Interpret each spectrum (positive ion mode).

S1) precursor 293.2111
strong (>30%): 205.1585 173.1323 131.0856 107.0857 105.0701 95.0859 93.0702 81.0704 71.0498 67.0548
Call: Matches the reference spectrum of FA 18:2;O3: C18H32O5, ion [M+H-2H2O]+. Belongs to fatty acid. It comes off at 4.8 min.
Annotated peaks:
  67.0548 C5H7+
  81.0704 C6H9+
  93.0702 C7H9+
  95.0859 C7H11+ loss of C11H18O3
  105.0701 C8H9+ loss of C10H20O3
  107.0857 C8H11+ loss of C10H18O3
  131.0856 C10H11+ loss of C8H18O3
  173.1323 C13H17+ loss of C5H12O3

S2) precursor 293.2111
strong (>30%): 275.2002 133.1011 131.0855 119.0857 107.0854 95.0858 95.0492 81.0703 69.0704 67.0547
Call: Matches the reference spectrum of FA 18:2;O3: C18H32O5, ion [M+H-2H2O]+. Compound class: fatty acid. It comes off at 4.9 min.
Annotated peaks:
  67.0547 C5H7+
  69.0704 C5H9+
  81.0703 C6H9+
  95.0492 C6H7O+ loss of C12H22O2
  95.0858 C7H11+ loss of C11H18O3
  107.0854 C8H11+ loss of C10H18O3
  119.0857 C9H11+ loss of C9H18O3
  131.0855 C10H11+ loss of C8H18O3
  133.1011 C10H13+ loss of C8H16O3
  275.2002 C18H27O2+ loss of H2O

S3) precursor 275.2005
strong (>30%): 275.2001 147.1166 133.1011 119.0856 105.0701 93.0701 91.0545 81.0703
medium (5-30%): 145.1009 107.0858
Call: FA 18:4;O, C18H28O3, [M+H-H2O]+ (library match). Only the carbons, unsaturation and extra oxygens of the chain are known. It comes off at 5.0 min.
Annotated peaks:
  81.0703 C6H9+ loss of C12H18O2
  91.0545 C7H7+ loss of C11H20O2
  93.0701 C7H9+ loss of C11H18O2
  105.0701 C8H9+ loss of C10H18O2
  107.0858 C8H11+ loss of C10H16O2
  119.0856 C9H11+ loss of C9H16O2
  133.1011 C10H13+ loss of C8H14O2
  145.1009 C11H13+ loss of C7H14O2
  147.1166 C11H15+ loss of C7H12O2
  275.2001 C18H27O2+ (precursor)

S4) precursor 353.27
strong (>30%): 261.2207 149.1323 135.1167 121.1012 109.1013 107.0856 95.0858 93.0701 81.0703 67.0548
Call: C21H36O4, seen as [M+H]+: MG 18:3. The chain is known only by its carbons and double bonds. (monoacylglycerol). It comes off at 5.1 min.
Annotated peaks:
  67.0548 C5H7+
  81.0703 C6H9+
  93.0701 C7H9+
  95.0858 C7H11+
  107.0856 C8H11+
  109.1013 C8H13+
  121.1012 C9H13+
  135.1167 C10H15+
  149.1323 C11H17+
  261.2207 C18H29O+ loss of C3H8O3

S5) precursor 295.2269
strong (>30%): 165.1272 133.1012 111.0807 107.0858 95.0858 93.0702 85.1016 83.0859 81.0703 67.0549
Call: FA 18:3;O, C18H30O3, [M+H]+ (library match). The places of the oxygens and of any double bond are not determined. (fatty acid). It comes off at 5.1 min.
Annotated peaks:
  67.0549 C5H7+
  81.0703 C6H9+
  83.0859 C6H11+
  85.1016 C6H13+
  93.0702 C7H9+
  95.0858 C7H11+
  107.0858 C8H11+ loss of C10H20O3
  133.1012 C10H13+ loss of C8H18O3
  165.1272 C11H17O+ loss of C7H14O2

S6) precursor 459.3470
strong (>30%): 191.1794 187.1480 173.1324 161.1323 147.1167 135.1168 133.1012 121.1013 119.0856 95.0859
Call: Level 2: Platanic acid | C29H46O4 | [M+H]+ | CC(=O)C1CCC2(C(=O)O)CCC3(C)C(CCC4C5(C)CCC(O)C(C)(C)C5CCC43C)C12. Class: Steroids and steroid derivatives. It comes off at 5.2 min.
Annotated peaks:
  95.0859 C7H11+
  119.0856 C9H11+
  121.1013 C9H13+
  133.1012 C10H13+
  135.1168 C10H15+
  147.1167 C11H15+
  161.1323 C12H17+
  173.1324 C13H17+
  187.1480 C14H19+
  191.1794 C14H23+

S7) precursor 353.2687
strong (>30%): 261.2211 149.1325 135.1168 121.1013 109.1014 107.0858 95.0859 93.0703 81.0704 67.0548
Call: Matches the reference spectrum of MG 18:3: C21H36O4, ion [M+H]+. Compound class: monoacylglycerol. It comes off at 5.3 min.
Annotated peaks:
  67.0548 C5H7+
  81.0704 C6H9+
  93.0703 C7H9+
  95.0859 C7H11+
  107.0858 C8H11+
  109.1014 C8H13+
  121.1013 C9H13+
  135.1168 C10H15+
  149.1325 C11H17+
  261.2211 C18H29O+ loss of C3H8O3

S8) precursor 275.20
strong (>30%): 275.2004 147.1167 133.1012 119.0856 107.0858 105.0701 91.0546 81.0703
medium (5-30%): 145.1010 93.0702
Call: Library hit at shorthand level: FA 18:4;O | C18H28O3 | [M+H-H2O]+. The places of the oxygens and of any double bond are not determined. (fatty acid). It comes off at 5.3 min.
Annotated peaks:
  81.0703 C6H9+ loss of C12H18O2
  91.0546 C7H7+ loss of C11H20O2
  93.0702 C7H9+ loss of C11H18O2
  105.0701 C8H9+ loss of C10H18O2
  107.0858 C8H11+ loss of C10H16O2
  119.0856 C9H11+ loss of C9H16O2
  133.1012 C10H13+ loss of C8H14O2
  145.1010 C11H13+ loss of C7H14O2
  147.1167 C11H15+ loss of C7H12O2
  275.2004 C18H27O2+ (precursor)

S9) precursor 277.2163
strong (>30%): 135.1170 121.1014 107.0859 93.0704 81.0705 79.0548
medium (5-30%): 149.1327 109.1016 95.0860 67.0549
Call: Lipid FA 18:3;O (C18H30O3, [M+H-H2O]+), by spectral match. Only the carbons, unsaturation and extra oxygens of the chain are known. It comes off at 5.3 min.
Annotated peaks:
  67.0549 C5H7+
  79.0548 C6H7+ loss of C12H22O2
  81.0705 C6H9+ loss of C12H20O2
  93.0704 C7H9+ loss of C11H20O2
  95.0860 C7H11+ loss of C11H18O2
  107.0859 C8H11+ loss of C10H18O2
  109.1016 C8H13+ loss of C10H16O2
  121.1014 C9H13+ loss of C9H16O2
  135.1170 C10H15+ loss of C8H14O2
  149.1327 C11H17+ loss of C7H12O2

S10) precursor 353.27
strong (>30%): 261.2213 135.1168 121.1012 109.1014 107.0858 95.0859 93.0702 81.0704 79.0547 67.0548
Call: [M+H]+ of MG 18:3, C21H36O4; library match, given at the level the spectrum supports. Class: monoacylglycerol. It comes off at 5.3 min.
Annotated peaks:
  67.0548 C5H7+
  79.0547 C6H7+
  81.0704 C6H9+
  93.0702 C7H9+
  95.0859 C7H11+
  107.0858 C8H11+
  109.1014 C8H13+
  121.1012 C9H13+
  135.1168 C10H15+
  261.2213 C18H29O+ loss of C3H8O3

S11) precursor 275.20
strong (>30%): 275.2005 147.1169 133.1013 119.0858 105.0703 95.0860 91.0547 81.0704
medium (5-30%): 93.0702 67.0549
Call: C18H28O3, seen as [M+H-H2O]+: FA 18:4;O. Belongs to fatty acid. It comes off at 5.3 min.
Annotated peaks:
  67.0549 C5H7+
  81.0704 C6H9+ loss of C12H18O2
  91.0547 C7H7+ loss of C11H20O2
  93.0702 C7H9+ loss of C11H18O2
  95.0860 C7H11+ loss of C11H16O2
  105.0703 C8H9+ loss of C10H18O2
  119.0858 C9H11+ loss of C9H16O2
  133.1013 C10H13+ loss of C8H14O2
  147.1169 C11H15+ loss of C7H12O2
  275.2005 C18H27O2+ (precursor)

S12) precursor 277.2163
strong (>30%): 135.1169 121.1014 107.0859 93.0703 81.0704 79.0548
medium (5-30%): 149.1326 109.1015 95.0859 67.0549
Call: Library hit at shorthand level: FA 18:3;O | C18H30O3 | [M+H-H2O]+. Only the carbons, unsaturation and extra oxygens of the chain are known. It comes off at 5.3 min.
Annotated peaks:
  67.0549 C5H7+
  79.0548 C6H7+ loss of C12H22O2
  81.0704 C6H9+ loss of C12H20O2
  93.0703 C7H9+ loss of C11H20O2
  95.0859 C7H11+ loss of C11H18O2
  107.0859 C8H11+ loss of C10H18O2
  109.1015 C8H13+ loss of C10H16O2
  121.1014 C9H13+ loss of C9H16O2
  135.1169 C10H15+ loss of C8H14O2
  149.1326 C11H17+ loss of C7H12O2

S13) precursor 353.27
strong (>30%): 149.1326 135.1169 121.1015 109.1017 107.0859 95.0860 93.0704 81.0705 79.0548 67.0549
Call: Lipid MG 18:3 (C21H36O4, [M+H]+), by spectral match. It comes off at 5.4 min.
Annotated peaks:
  67.0549 C5H7+
  79.0548 C6H7+
  81.0705 C6H9+
  93.0704 C7H9+
  95.0860 C7H11+
  107.0859 C8H11+
  109.1017 C8H13+
  121.1015 C9H13+
  135.1169 C10H15+
  149.1326 C11H17+

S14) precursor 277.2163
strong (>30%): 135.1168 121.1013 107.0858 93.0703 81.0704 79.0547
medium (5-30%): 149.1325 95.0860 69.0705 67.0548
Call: Lipid FA 18:3;O (C18H30O3, [M+H-H2O]+), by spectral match. Class: fatty acid. It comes off at 5.4 min.
Annotated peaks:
  67.0548 C5H7+
  69.0705 C5H9+
  79.0547 C6H7+ loss of C12H22O2
  81.0704 C6H9+ loss of C12H20O2
  93.0703 C7H9+ loss of C11H20O2
  95.0860 C7H11+ loss of C11H18O2
  107.0858 C8H11+ loss of C10H18O2
  121.1013 C9H13+ loss of C9H16O2
  135.1168 C10H15+ loss of C8H14O2
  149.1325 C11H17+ loss of C7H12O2

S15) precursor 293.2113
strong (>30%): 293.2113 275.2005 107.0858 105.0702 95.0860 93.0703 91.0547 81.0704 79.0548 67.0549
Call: FA 18:3;O2, C18H30O4, [M+H-H2O]+ (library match). It comes off at 5.4 min.
Annotated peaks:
  67.0549 C5H7+
  79.0548 C6H7+
  81.0704 C6H9+
  91.0547 C7H7+
  93.0703 C7H9+
  95.0860 C7H11+ loss of C11H18O3
  105.0702 C8H9+ loss of C10H20O3
  107.0858 C8H11+ loss of C10H18O3
  275.2005 C18H27O2+ loss of H2O
  293.2113 C18H29O3+ (precursor)

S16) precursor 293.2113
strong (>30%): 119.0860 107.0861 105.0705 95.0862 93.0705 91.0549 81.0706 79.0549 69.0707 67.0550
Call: [M+H-H2O]+ of FA 18:3;O2, C18H30O4; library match, given at the level the spectrum supports. It comes off at 5.4 min.
Annotated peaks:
  67.0550 C5H7+
  69.0707 C5H9+
  79.0549 C6H7+
  81.0706 C6H9+
  91.0549 C7H7+
  93.0705 C7H9+
  95.0862 C7H11+ loss of C11H18O3
  105.0705 C8H9+ loss of C10H20O3
  107.0861 C8H11+ loss of C10H18O3
  119.0860 C9H11+ loss of C9H18O3

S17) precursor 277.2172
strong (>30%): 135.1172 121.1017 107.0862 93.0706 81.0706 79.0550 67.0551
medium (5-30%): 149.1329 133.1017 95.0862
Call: FA 18:3;O, C18H30O3, [M+H-H2O]+ (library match). The places of the oxygens and of any double bond are not determined. (fatty acid). It comes off at 5.5 min.
Annotated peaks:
  67.0551 C5H7+
  79.0550 C6H7+ loss of C12H22O2
  81.0706 C6H9+ loss of C12H20O2
  93.0706 C7H9+ loss of C11H20O2
  95.0862 C7H11+ loss of C11H18O2
  107.0862 C8H11+ loss of C10H18O2
  121.1017 C9H13+ loss of C9H16O2
  133.1017 C10H13+ loss of C8H16O2
  135.1172 C10H15+ loss of C8H14O2
  149.1329 C11H17+ loss of C7H12O2

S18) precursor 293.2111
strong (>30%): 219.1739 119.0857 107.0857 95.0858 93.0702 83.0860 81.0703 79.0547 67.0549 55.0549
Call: The ion is best explained as C18H29O3+. It comes off at 5.5 min.
Annotated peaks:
  55.0549 C4H7+
  67.0549 C5H7+
  79.0547 C6H7+
  81.0703 C6H9+
  83.0860 C6H11+
  93.0702 C7H9+
  95.0858 C7H11+ loss of C11H18O3
  107.0857 C8H11+ loss of C10H18O3
  119.0857 C9H11+ loss of C9H18O3
  219.1739 C15H23O+ loss of C3H6O2

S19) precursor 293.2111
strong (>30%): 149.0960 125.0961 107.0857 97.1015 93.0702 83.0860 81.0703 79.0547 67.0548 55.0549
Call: C18H30O4, seen as [M+H-H2O]+: FA 18:3;O2. Only the carbons, unsaturation and extra oxygens of the chain are known. Belongs to fatty acid. It comes off at 5.6 min.
Annotated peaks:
  55.0549 C4H7+
  67.0548 C5H7+
  79.0547 C6H7+
  81.0703 C6H9+
  83.0860 C6H11+
  93.0702 C7H9+
  97.1015 C7H13+ loss of C11H16O3
  107.0857 C8H11+ loss of C10H18O3
  125.0961 C8H13O+ loss of C10H16O2
  149.0960 C10H13O+ loss of C8H16O2

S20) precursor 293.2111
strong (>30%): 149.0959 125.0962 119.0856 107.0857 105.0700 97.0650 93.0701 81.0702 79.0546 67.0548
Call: [M+H-H2O]+ of FA 18:3;O2, C18H30O4; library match, given at the level the spectrum supports. Compound class: fatty acid. It comes off at 5.6 min.
Annotated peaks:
  67.0548 C5H7+
  79.0546 C6H7+
  81.0702 C6H9+
  93.0701 C7H9+
  97.0650 C6H9O+ loss of C12H20O2
  105.0700 C8H9+ loss of C10H20O3
  107.0857 C8H11+ loss of C10H18O3
  119.0856 C9H11+ loss of C9H18O3
  125.0962 C8H13O+ loss of C10H16O2
  149.0959 C10H13O+ loss of C8H16O2

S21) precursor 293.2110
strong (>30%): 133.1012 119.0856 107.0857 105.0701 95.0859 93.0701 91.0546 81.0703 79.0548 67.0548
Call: [M+H-H2O]+ of FA 18:3;O2, C18H30O4; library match, given at the level the spectrum supports. Class: fatty acid. It comes off at 5.7 min.
Annotated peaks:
  67.0548 C5H7+
  79.0548 C6H7+
  81.0703 C6H9+
  91.0546 C7H7+
  93.0701 C7H9+
  95.0859 C7H11+ loss of C11H18O3
  105.0701 C8H9+ loss of C10H20O3
  107.0857 C8H11+ loss of C10H18O3
  119.0856 C9H11+ loss of C9H18O3
  133.1012 C10H13+ loss of C8H16O3

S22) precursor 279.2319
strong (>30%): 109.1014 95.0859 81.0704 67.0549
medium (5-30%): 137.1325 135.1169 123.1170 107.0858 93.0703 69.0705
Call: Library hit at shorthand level: FA 18:3 | C18H30O2 | [M+H]+. The chain is known only by its carbons and double bonds. Belongs to fatty acid. It comes off at 5.7 min.
Annotated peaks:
  67.0549 C5H7+
  69.0705 C5H9+
  81.0704 C6H9+ loss of C12H22O2
  93.0703 C7H9+ loss of C11H22O2
  95.0859 C7H11+ loss of C11H20O2
  107.0858 C8H11+ loss of C10H20O2
  109.1014 C8H13+ loss of C10H18O2
  123.1170 C9H15+ loss of C9H16O2
  135.1169 C10H15+ loss of C8H16O2
  137.1325 C10H17+ loss of C8H14O2

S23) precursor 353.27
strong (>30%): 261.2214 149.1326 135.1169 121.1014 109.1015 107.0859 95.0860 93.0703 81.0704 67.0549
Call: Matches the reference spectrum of MG 18:3: C21H36O4, ion [M+H]+. (monoacylglycerol). It comes off at 5.7 min.
Annotated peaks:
  67.0549 C5H7+
  81.0704 C6H9+
  93.0703 C7H9+
  95.0860 C7H11+
  107.0859 C8H11+
  109.1015 C8H13+
  121.1014 C9H13+
  135.1169 C10H15+
  149.1326 C11H17+
  261.2214 C18H29O+ loss of C3H8O3

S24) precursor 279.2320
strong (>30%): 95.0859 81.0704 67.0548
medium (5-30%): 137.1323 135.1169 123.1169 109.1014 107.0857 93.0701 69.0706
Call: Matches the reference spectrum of FA 18:3: C18H30O2, ion [M+H]+. The chain is known only by its carbons and double bonds. Compound class: fatty acid. It comes off at 5.7 min.
Annotated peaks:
  67.0548 C5H7+
  69.0706 C5H9+
  81.0704 C6H9+ loss of C12H22O2
  93.0701 C7H9+ loss of C11H22O2
  95.0859 C7H11+ loss of C11H20O2
  107.0857 C8H11+ loss of C10H20O2
  109.1014 C8H13+ loss of C10H18O2
  123.1169 C9H15+ loss of C9H16O2
  135.1169 C10H15+ loss of C8H16O2
  137.1323 C10H17+ loss of C8H14O2

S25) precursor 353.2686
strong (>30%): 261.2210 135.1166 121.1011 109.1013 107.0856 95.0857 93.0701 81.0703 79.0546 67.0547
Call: [M+H]+ of MG 18:3, C21H36O4; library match, given at the level the spectrum supports. Class: monoacylglycerol. It comes off at 5.8 min.
Annotated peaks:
  67.0547 C5H7+
  79.0546 C6H7+
  81.0703 C6H9+
  93.0701 C7H9+
  95.0857 C7H11+
  107.0856 C8H11+
  109.1013 C8H13+
  121.1011 C9H13+
  135.1166 C10H15+
  261.2210 C18H29O+ loss of C3H8O3

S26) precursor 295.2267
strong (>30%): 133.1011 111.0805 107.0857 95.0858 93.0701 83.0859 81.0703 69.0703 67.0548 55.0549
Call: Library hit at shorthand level: FA 18:3;O | C18H30O3 | [M+H]+. It comes off at 5.8 min.
Annotated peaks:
  55.0549 C4H7+
  67.0548 C5H7+
  69.0703 C5H9+
  81.0703 C6H9+
  83.0859 C6H11+
  93.0701 C7H9+
  95.0858 C7H11+
  107.0857 C8H11+ loss of C10H20O3
  133.1011 C10H13+ loss of C8H18O3

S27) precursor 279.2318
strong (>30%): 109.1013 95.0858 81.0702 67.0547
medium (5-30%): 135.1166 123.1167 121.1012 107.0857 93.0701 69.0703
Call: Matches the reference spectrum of FA 18:3: C18H30O2, ion [M+H]+. Double-bond position and branching are not determined. It comes off at 5.8 min.
Annotated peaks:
  67.0547 C5H7+
  69.0703 C5H9+
  81.0702 C6H9+ loss of C12H22O2
  93.0701 C7H9+ loss of C11H22O2
  95.0858 C7H11+ loss of C11H20O2
  107.0857 C8H11+ loss of C10H20O2
  109.1013 C8H13+ loss of C10H18O2
  121.1012 C9H13+ loss of C9H18O2
  123.1167 C9H15+ loss of C9H16O2
  135.1166 C10H15+ loss of C8H16O2

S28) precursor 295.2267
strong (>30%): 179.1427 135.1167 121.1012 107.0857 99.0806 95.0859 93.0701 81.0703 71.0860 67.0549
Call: Lipid FA 18:3;O (C18H30O3, [M+H]+), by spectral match. Only the carbons, unsaturation and extra oxygens of the chain are known. Belongs to fatty acid. It comes off at 5.8 min.
Annotated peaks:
  67.0549 C5H7+
  71.0860 C5H11+
  81.0703 C6H9+
  93.0701 C7H9+
  95.0859 C7H11+
  99.0806 C6H11O+ loss of C12H20O2
  107.0857 C8H11+ loss of C10H20O3
  121.1012 C9H13+ loss of C9H18O3
  135.1167 C10H15+ loss of C8H16O3
  179.1427 C12H19O+ loss of C6H12O2

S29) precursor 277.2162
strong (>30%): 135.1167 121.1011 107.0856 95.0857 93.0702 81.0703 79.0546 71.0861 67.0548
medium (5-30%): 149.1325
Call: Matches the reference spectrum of FA 18:3;O: C18H30O3, ion [M+H-H2O]+. It comes off at 5.9 min.
Annotated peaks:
  67.0548 C5H7+
  79.0546 C6H7+ loss of C12H22O2
  81.0703 C6H9+ loss of C12H20O2
  93.0702 C7H9+ loss of C11H20O2
  95.0857 C7H11+ loss of C11H18O2
  107.0856 C8H11+ loss of C10H18O2
  121.1011 C9H13+ loss of C9H16O2
  135.1167 C10H15+ loss of C8H14O2
  149.1325 C11H17+ loss of C7H12O2

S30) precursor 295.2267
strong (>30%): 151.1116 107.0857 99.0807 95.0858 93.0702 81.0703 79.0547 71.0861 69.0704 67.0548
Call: [M+H]+ of FA 18:3;O, C18H30O3; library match, given at the level the spectrum supports. The places of the oxygens and of any double bond are not determined. Class: fatty acid. It comes off at 5.9 min.
Annotated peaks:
  67.0548 C5H7+
  69.0704 C5H9+
  71.0861 C5H11+
  79.0547 C6H7+
  81.0703 C6H9+
  93.0702 C7H9+
  95.0858 C7H11+
  99.0807 C6H11O+ loss of C12H20O2
  107.0857 C8H11+ loss of C10H20O3
  151.1116 C10H15O+ loss of C8H16O2

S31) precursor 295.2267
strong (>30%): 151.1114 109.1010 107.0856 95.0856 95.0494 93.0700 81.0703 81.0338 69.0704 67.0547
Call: Lipid FA 18:3;O (C18H30O3, [M+H]+), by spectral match. It comes off at 6.0 min.
Annotated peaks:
  67.0547 C5H7+
  69.0704 C5H9+
  81.0338 C5H5O+
  81.0703 C6H9+
  93.0700 C7H9+
  95.0494 C6H7O+
  95.0856 C7H11+
  107.0856 C8H11+ loss of C10H20O3
  109.1010 C8H13+ loss of C10H18O3
  151.1114 C10H15O+ loss of C8H16O2

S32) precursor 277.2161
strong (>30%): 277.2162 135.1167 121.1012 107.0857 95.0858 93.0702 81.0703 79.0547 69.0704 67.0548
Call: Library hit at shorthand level: FA 18:4 | C18H28O2 | [M+H]+. Double-bond position and branching are not determined. It comes off at 6.0 min.
Annotated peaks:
  67.0548 C5H7+
  69.0704 C5H9+
  79.0547 C6H7+ loss of C12H22O2
  81.0703 C6H9+ loss of C12H20O2
  93.0702 C7H9+ loss of C11H20O2
  95.0858 C7H11+ loss of C11H18O2
  107.0857 C8H11+ loss of C10H18O2
  121.1012 C9H13+ loss of C9H16O2
  135.1167 C10H15+ loss of C8H14O2
  277.2162 C18H29O2+ (precursor)

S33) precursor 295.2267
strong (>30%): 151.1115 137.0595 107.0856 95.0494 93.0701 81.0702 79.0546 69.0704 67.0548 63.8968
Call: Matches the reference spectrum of FA 18:3;O: C18H30O3, ion [M+H]+. The places of the oxygens and of any double bond are not determined. (fatty acid). It comes off at 6.1 min.
Annotated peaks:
  67.0548 C5H7+
  69.0704 C5H9+
  79.0546 C6H7+
  81.0702 C6H9+
  93.0701 C7H9+
  95.0494 C6H7O+
  107.0856 C8H11+ loss of C10H20O3
  151.1115 C10H15O+ loss of C8H16O2

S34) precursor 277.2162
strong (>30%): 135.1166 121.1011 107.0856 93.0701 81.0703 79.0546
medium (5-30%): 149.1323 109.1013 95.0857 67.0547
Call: [M+H-H2O]+ of FA 18:3;O, C18H30O3; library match, given at the level the spectrum supports. Compound class: fatty acid. It comes off at 6.2 min.
Annotated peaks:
  67.0547 C5H7+
  79.0546 C6H7+ loss of C12H22O2
  81.0703 C6H9+ loss of C12H20O2
  93.0701 C7H9+ loss of C11H20O2
  95.0857 C7H11+ loss of C11H18O2
  107.0856 C8H11+ loss of C10H18O2
  109.1013 C8H13+ loss of C10H16O2
  121.1011 C9H13+ loss of C9H16O2
  135.1166 C10H15+ loss of C8H14O2
  149.1323 C11H17+ loss of C7H12O2

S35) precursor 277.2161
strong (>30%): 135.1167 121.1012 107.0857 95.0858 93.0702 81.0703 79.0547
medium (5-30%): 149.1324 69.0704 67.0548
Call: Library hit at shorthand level: FA 18:3;O | C18H30O3 | [M+H-H2O]+. The places of the oxygens and of any double bond are not determined. Class: fatty acid. It comes off at 6.3 min.
Annotated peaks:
  67.0548 C5H7+
  69.0704 C5H9+
  79.0547 C6H7+ loss of C12H22O2
  81.0703 C6H9+ loss of C12H20O2
  93.0702 C7H9+ loss of C11H20O2
  95.0858 C7H11+ loss of C11H18O2
  107.0857 C8H11+ loss of C10H18O2
  121.1012 C9H13+ loss of C9H16O2
  135.1167 C10H15+ loss of C8H14O2
  149.1324 C11H17+ loss of C7H12O2

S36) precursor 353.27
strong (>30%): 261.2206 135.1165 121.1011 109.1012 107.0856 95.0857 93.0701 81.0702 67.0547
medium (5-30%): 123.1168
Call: C21H36O4, seen as [M+H]+: MG 18:3. The chain is known only by its carbons and double bonds. It comes off at 6.4 min.
Annotated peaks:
  67.0547 C5H7+
  81.0702 C6H9+
  93.0701 C7H9+
  95.0857 C7H11+
  107.0856 C8H11+
  109.1012 C8H13+
  121.1011 C9H13+
  123.1168 C9H15+
  135.1165 C10H15+
  261.2206 C18H29O+ loss of C3H8O3

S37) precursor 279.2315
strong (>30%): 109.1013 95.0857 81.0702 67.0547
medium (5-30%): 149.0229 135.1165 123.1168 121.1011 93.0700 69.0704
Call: C18H32O3, seen as [M+H-H2O]+: FA 18:2;O. The places of the oxygens and of any double bond are not determined. It comes off at 6.4 min.
Annotated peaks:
  67.0547 C5H7+
  69.0704 C5H9+
  81.0702 C6H9+ loss of C12H22O2
  93.0700 C7H9+ loss of C11H22O2
  95.0857 C7H11+ loss of C11H20O2
  109.1013 C8H13+ loss of C10H18O2
  121.1011 C9H13+ loss of C9H18O2
  123.1168 C9H15+ loss of C9H16O2
  135.1165 C10H15+ loss of C8H16O2

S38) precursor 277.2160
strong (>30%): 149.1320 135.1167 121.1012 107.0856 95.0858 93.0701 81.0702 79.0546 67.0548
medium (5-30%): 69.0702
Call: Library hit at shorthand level: FA 18:3;O | C18H30O3 | [M+H-H2O]+. The places of the oxygens and of any double bond are not determined. Belongs to fatty acid. It comes off at 6.5 min.
Annotated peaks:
  67.0548 C5H7+
  69.0702 C5H9+
  79.0546 C6H7+ loss of C12H22O2
  81.0702 C6H9+ loss of C12H20O2
  93.0701 C7H9+ loss of C11H20O2
  95.0858 C7H11+ loss of C11H18O2
  107.0856 C8H11+ loss of C10H18O2
  121.1012 C9H13+ loss of C9H16O2
  135.1167 C10H15+ loss of C8H14O2
  149.1320 C11H17+ loss of C7H12O2

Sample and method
Source: Euphorbiaceae
Instrument: Q-Exactive Plus
Study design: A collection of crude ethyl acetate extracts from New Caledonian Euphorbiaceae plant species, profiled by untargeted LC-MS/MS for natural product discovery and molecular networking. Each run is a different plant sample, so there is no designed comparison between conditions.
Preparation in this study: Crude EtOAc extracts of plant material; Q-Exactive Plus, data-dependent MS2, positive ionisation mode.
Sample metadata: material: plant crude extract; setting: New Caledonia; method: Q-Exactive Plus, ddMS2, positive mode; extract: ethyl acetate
Data set: New Caledonian Euphorbiaceae part1
